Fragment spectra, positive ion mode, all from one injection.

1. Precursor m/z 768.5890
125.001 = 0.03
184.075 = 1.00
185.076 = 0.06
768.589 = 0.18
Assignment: Ion formula C44H83NO7P+; adduct and structure open. Class: Glycerophospholipids. RT 714 s.

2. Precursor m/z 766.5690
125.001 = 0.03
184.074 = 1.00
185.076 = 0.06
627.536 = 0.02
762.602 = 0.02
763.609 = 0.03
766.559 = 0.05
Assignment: Ion formula C44H81NO7P+; adduct and structure open. Class: Glycerophospholipids. RT 716 s.

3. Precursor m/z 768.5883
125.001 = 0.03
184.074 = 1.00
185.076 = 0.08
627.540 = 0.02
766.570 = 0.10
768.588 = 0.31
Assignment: Level 3: PC O-36:4 | C44H82NO7P | [M+H]+. RT 671 s.

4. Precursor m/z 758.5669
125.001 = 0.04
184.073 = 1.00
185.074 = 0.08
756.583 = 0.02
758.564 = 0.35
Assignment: Fragments are those of a phosphatidylcholine. Mass fits PC 34:2, C42H80NO8P, as [M+H]+. RT 683 s.

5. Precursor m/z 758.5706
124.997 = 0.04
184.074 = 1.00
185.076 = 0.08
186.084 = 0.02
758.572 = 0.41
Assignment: Level 3: PC 34:2 | C42H80NO8P | [M+H]+. RT 684 s.

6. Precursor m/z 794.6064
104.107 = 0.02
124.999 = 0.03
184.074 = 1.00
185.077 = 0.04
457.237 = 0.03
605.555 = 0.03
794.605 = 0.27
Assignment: [M+H]+ of PC O-38:5, C46H84NO7P (rule-based lipid annotation). RT 710 s.

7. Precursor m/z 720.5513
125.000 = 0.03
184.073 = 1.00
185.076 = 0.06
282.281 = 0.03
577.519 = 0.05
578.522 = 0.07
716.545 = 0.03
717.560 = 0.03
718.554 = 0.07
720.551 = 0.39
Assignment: phosphatidylcholine; PC 31:0; C39H78NO8P; [M+H]+. RT 660 s.

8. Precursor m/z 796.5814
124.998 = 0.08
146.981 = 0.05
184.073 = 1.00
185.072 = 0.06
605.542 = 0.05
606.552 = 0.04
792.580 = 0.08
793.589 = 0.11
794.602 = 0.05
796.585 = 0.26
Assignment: Ion formula probably C45H83NO8P+. RT 660 s.

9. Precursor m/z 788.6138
125.000 = 0.08
184.073 = 1.00
185.076 = 0.09
337.272 = 0.15 (C21H37O3+)
338.279 = 0.07 (C17H41NO3P+)
605.549 = 0.05
784.583 = 0.08
785.580 = 0.06
786.593 = 0.10
788.615 = 0.43 (C44H87NO8P+ (precursor))
Assignment: Level 3: PC 36:1 | C44H86NO8P | [M+H]+. RT 717 s.

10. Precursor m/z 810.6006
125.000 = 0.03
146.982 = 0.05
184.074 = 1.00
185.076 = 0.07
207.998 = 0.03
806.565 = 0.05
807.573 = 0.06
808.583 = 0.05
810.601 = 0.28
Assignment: C46H85NO8P+; most likely C46H84NO8P as [M+H]+. No structure assigned. RT 670 s.

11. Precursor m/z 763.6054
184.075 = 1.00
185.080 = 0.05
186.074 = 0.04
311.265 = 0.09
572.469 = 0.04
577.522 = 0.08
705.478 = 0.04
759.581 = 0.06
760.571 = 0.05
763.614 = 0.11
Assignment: Unknown. RT 702 s.

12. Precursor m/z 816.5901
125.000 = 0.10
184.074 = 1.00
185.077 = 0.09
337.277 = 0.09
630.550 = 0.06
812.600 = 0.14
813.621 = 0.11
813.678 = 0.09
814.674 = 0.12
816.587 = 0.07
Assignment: Ion formula C46H84NNaO7P+; adduct and structure open. Another ion of the same compound would help confirm this. RT 715 s.

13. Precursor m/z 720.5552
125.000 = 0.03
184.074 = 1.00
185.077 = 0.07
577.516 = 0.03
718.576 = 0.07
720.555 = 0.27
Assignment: Fragments are those of a phosphatidylcholine. Mass fits PC 31:0, C39H78NO8P, as [M+H]+. Sum composition; the individual chains are not resolved. RT 689 s.

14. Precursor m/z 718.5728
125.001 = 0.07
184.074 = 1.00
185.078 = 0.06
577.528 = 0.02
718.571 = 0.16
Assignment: ether phosphatidylcholine; PC O-32:1; C40H80NO7P; [M+H]+. RT 692 s.

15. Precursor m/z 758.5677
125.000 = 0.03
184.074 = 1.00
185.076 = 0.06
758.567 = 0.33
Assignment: PC 34:2, C42H80NO8P, [M+H]+; phosphatidylcholine by its class-specific fragments. RT 651 s.

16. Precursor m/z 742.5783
109.102 = 0.02
125.003 = 0.05
146.986 = 0.03
184.075 = 1.00
185.079 = 0.05
603.540 = 0.15 (C39H71O4+)
604.535 = 0.04
740.557 = 0.04
742.575 = 0.26 (C42H81NO7P+ (precursor))
Assignment: C42H81NO7P+; most likely C42H80NO7P as [M+H]+. No structure assigned. Class: Glycerophospholipids. RT 697 s.

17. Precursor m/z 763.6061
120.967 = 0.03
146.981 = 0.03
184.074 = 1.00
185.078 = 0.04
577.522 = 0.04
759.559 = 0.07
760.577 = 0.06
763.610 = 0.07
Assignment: No confident match or formula. RT 697 s.

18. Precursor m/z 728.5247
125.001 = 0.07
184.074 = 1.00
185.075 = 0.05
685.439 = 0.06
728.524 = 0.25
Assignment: C40H75NO8P+; most likely C40H74NO8P as [M+H]+. No structure assigned. RT 702 s.

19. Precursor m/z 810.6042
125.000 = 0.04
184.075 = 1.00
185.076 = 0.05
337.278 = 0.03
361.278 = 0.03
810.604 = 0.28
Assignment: PC 38:4, C46H84NO8P, [M+H]+; phosphatidylcholine by its class-specific fragments. RT 701 s.

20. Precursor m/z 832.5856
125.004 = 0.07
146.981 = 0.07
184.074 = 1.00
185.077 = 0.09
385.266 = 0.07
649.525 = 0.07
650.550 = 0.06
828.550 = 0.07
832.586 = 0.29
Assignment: C48H83NO8P+; most likely C48H82NO8P as [M+H]+. No structure assigned. Class: Glycerophospholipids. RT 703 s.

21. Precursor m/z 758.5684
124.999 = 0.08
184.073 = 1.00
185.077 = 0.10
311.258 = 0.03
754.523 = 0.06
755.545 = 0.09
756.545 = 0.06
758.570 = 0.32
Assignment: Lipid: PC 34:2 (C42H80NO8P, [M+H]+). RT 714 s.

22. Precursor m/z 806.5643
104.110 = 0.05
146.985 = 0.13 (C4H4O4P+)
184.073 = 1.00
185.077 = 0.03
601.519 = 0.05
602.525 = 0.03
623.504 = 0.08
806.563 = 0.19 (C46H81NO8P+ (precursor))
Assignment: C46H81NO8P+; most likely C46H80NO8P as [M+H]+. No structure assigned. RT 680 s.

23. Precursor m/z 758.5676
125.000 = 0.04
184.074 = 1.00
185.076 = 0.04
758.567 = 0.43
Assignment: [M+H]+ of PC 34:2, C42H80NO8P. RT 653 s.

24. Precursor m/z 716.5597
125.003 = 0.03
184.074 = 1.00
185.074 = 0.04
577.520 = 0.12 (C37H69O4+)
578.526 = 0.03
716.562 = 0.13 (C40H79NO7P+ (precursor))
Assignment: ether phosphatidylcholine; PC O-32:2; C40H78NO7P; [M+H]+. RT 678 s.

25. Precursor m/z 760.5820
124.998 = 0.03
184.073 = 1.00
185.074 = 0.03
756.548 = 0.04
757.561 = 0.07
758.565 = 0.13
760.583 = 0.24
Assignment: Level 3: PC 34:1 | C42H82NO8P | [M+H]+. Sum composition; the individual chains are not resolved. RT 717 s.

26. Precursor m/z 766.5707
124.999 = 0.06
184.073 = 1.00
185.077 = 0.05
341.300 = 0.03
577.529 = 0.04 (C34H74O4P+)
627.539 = 0.09 (C41H71O4+)
628.532 = 0.03
759.572 = 0.04
763.603 = 0.05
766.571 = 0.38 (C44H81NO7P+ (precursor))
Assignment: [M+H]+ of PC O-36:5, C44H80NO7P (rule-based lipid annotation). RT 653 s.

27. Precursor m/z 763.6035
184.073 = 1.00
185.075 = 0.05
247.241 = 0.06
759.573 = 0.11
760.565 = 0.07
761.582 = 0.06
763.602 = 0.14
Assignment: Unknown. RT 715 s.

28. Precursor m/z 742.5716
125.000 = 0.02
184.074 = 1.00
185.080 = 0.05
603.536 = 0.12 (C39H71O4+)
740.556 = 0.06
742.565 = 0.12
Assignment: Lipid: PC O-34:3 (C42H80NO7P, [M+H]+). RT 704 s.

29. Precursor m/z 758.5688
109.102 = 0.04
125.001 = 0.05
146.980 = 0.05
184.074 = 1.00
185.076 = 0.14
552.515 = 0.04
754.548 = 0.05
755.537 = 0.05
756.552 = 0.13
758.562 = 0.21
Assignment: [M+H]+ of PC 34:2, C42H80NO8P. RT 716 s.

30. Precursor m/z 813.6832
146.984 = 0.25 (C4H4O4P+)
184.075 = 1.00
185.080 = 0.09
208.000 = 0.09 (C5H7NO6P+)
627.529 = 0.14
758.561 = 0.12
810.598 = 0.23
811.600 = 0.13
811.665 = 0.08
813.673 = 0.12
Assignment: C47H94N2O6P+; most likely C47H93N2O6P as [M+H]+. No structure assigned. Class: Sphingolipids. RT 644 s.

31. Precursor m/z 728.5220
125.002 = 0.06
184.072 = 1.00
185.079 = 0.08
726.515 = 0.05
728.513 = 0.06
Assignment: C40H75NO8P+; most likely C40H74NO8P as [M+H]+. No structure assigned. RT 668 s.

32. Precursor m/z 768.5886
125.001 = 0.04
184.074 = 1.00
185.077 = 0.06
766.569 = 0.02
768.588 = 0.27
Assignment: Level 3: PC O-36:4 | C44H82NO7P | [M+H]+. RT 673 s.

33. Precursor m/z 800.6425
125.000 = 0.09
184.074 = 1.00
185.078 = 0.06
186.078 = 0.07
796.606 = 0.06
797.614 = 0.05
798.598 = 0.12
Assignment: No confident match or formula. RT 714 s.

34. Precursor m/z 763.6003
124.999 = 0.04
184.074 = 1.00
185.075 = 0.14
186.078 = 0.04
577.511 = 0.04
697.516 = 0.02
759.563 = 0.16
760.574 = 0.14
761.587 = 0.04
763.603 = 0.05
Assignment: C41H84N2O8P+ fits the precursor and fragments; [M+H]+ of C41H83N2O8P. Structure not assigned. RT 668 s.

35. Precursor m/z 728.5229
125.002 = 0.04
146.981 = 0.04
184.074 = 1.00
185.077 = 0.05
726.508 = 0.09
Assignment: C40H75NO8P+; most likely C40H74NO8P as [M+H]+. No structure assigned. RT 694 s.

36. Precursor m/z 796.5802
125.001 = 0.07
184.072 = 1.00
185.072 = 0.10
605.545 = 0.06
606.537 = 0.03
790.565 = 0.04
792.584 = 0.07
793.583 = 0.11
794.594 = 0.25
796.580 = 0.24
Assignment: Ion formula probably C45H83NO8P+. RT 675 s.

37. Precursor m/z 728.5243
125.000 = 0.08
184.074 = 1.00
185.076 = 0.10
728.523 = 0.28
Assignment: C40H75NO8P+; most likely C40H74NO8P as [M+H]+. No structure assigned. RT 700 s.

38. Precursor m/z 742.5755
124.999 = 0.04
146.981 = 0.04
161.133 = 0.03
184.074 = 1.00
185.077 = 0.08
603.536 = 0.10 (C39H71O4+)
604.539 = 0.04
740.560 = 0.04
742.581 = 0.16 (C42H81NO7P+ (precursor))
Assignment: C42H81NO7P+; most likely C42H80NO7P as [M+H]+. No structure assigned. RT 703 s.

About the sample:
Sample origin: Homo sapiens
Instrument: maXis
Material: lung tissue
Extract: ethyl acetate:methanol:water 2:2:1
Clinical group: cystic fibrosis
Title: Cystic Fibrosis Human lung tissue
